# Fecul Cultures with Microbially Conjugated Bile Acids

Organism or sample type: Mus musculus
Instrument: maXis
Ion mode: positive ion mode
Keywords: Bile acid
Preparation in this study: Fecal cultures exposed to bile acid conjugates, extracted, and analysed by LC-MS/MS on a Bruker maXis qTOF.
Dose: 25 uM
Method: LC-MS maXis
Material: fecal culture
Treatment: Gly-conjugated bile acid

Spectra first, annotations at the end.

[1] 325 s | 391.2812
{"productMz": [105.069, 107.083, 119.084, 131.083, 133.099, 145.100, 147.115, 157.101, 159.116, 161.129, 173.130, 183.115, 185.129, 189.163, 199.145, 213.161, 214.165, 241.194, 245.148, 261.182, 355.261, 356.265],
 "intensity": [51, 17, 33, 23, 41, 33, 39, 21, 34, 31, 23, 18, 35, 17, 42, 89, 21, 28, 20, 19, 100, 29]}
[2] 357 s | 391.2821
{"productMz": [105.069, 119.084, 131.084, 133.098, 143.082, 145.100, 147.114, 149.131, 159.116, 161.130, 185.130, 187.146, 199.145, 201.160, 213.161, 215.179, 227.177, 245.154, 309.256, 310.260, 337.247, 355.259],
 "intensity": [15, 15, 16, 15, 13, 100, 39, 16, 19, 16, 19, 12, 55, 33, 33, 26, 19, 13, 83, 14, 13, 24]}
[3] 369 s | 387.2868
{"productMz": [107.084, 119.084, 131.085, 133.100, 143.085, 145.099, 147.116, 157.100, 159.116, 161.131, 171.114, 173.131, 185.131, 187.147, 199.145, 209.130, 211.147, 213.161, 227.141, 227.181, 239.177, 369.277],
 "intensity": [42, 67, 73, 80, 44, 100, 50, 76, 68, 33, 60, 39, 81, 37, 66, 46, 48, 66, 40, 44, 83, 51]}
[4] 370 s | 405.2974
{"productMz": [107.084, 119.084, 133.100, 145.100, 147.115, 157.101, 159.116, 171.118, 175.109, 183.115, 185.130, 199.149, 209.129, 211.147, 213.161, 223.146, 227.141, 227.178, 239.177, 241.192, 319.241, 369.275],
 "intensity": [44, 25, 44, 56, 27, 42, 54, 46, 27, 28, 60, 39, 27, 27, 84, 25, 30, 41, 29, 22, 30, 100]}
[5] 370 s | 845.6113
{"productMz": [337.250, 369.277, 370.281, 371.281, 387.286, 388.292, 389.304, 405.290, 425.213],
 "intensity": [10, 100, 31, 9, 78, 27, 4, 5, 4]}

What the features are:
1 (391.2812): cholic acid, C24H40O5, [M+H-H2O]+, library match (level 2). SMILES CC(CCC(=O)O)C1CCC2C3C(O)CC4CC(O)CCC4(C)C3CC(O)C12C.
Fragment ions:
  355.261 = C24H35O2+ (loss of 2 H2O)
  261.182 = C17H25O2+
  241.194 = C18H25+
  213.161 = C16H21+
  199.145 = C15H19+
  189.163 = C14H21+
  173.130 = C13H17+
  159.116 = C12H15+
  157.101 = C12H13+
  147.115 = C11H15+
  145.100 = C11H13+
  133.099 = C10H13+
  131.083 = C10H11+
  119.084 = C9H11+
  107.083 = C8H11+
  105.069 = C8H9+
2 (391.2821): Formula C24H38O4, ion [M+H]+. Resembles 12-Ketolithocholic acid (C1(C(C)CCC(=O)O)CCC2C3CCC4CC(O)CCC4(C)C3CC(=O)C12C) but not peak for peak; possibly an isomer. (Steroids and steroid derivatives).
Fragment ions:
  355.259 = C24H35O2+ (loss of 2 H2O)
  337.247 = C24H33O+ (loss of 3 H2O)
  309.256 = C23H33+ (loss of CH6O4)
  227.177 = C17H23+
  215.179 = C16H23+
  213.161 = C16H21+
  201.160 = C15H21+
  199.145 = C15H19+
  187.146 = C14H19+
  185.130 = C14H17+
  161.130 = C12H17+
  159.116 = C12H15+
  149.131 = C11H17+
  147.114 = C11H15+
  145.100 = C11H13+
  133.098 = C10H13+
  131.084 = C10H11+
  119.084 = C9H11+
  105.069 = C8H9+
3 (387.2868): Composition C25H39O3+; not identified further. Class: Steroids and steroid derivatives. May be an in-source fragment.
Fragment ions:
  369.277 = C25H37O2+ (loss of H2O)
  239.177 = C18H23+
  227.141 = C16H19O+
  213.161 = C16H21+
  211.147 = C16H19+
  209.130 = C16H17+
  199.145 = C15H19+
  187.147 = C14H19+
  185.131 = C14H17+
  173.131 = C13H17+
  171.114 = C13H15+
  161.131 = C12H17+
  159.116 = C12H15+
  157.100 = C12H13+
  147.116 = C11H15+
  145.099 = C11H13+
  143.085 = C11H11+
  133.100 = C10H13+
  131.085 = C10H11+
  119.084 = C9H11+
  107.084 = C8H11+
4 (405.2974): Composition C25H41O4+; not identified further. Class: Steroids and steroid derivatives.
Fragment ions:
  369.275 = C25H37O2+ (loss of 2 H2O)
  319.241 = C24H31+ (loss of CH10O4)
  241.192 = C18H25+
  227.178 = C17H23+
  213.161 = C16H21+
  211.147 = C16H19+
  209.129 = C16H17+
  185.130 = C14H17+
  183.115 = C14H15+
  175.109 = C12H15O+
  159.116 = C12H15+
  157.101 = C12H13+
  147.115 = C11H15+
  145.100 = C11H13+
  133.100 = C10H13+
  119.084 = C9H11+
  107.084 = C8H11+
5 (845.6113): Composition C50H85O10+; not identified further. Class: Steroids and steroid derivatives.
Fragment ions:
  387.286 = C25H39O3+
  369.277 = C25H37O2+
  337.250 = C24H33O+
Chance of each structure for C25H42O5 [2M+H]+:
  Cholic Acid, Methyl Ester, COC(=O)CCC(C)C1CCC2C3C(O)CC4CC(O)CCC4(C)C3CC(O)C12C (0.30)
  COC(=O)CCC(C)C1CC(O)C2C3C(O)CC4CC(O)CCC4(C)C3CCC12C (0.04)
  COC(=O)CCC(C)C1CCC2C3CCC4(O)CC(O)CCC4(C)C3CC(O)C12C (0.03)
  other (0.63)
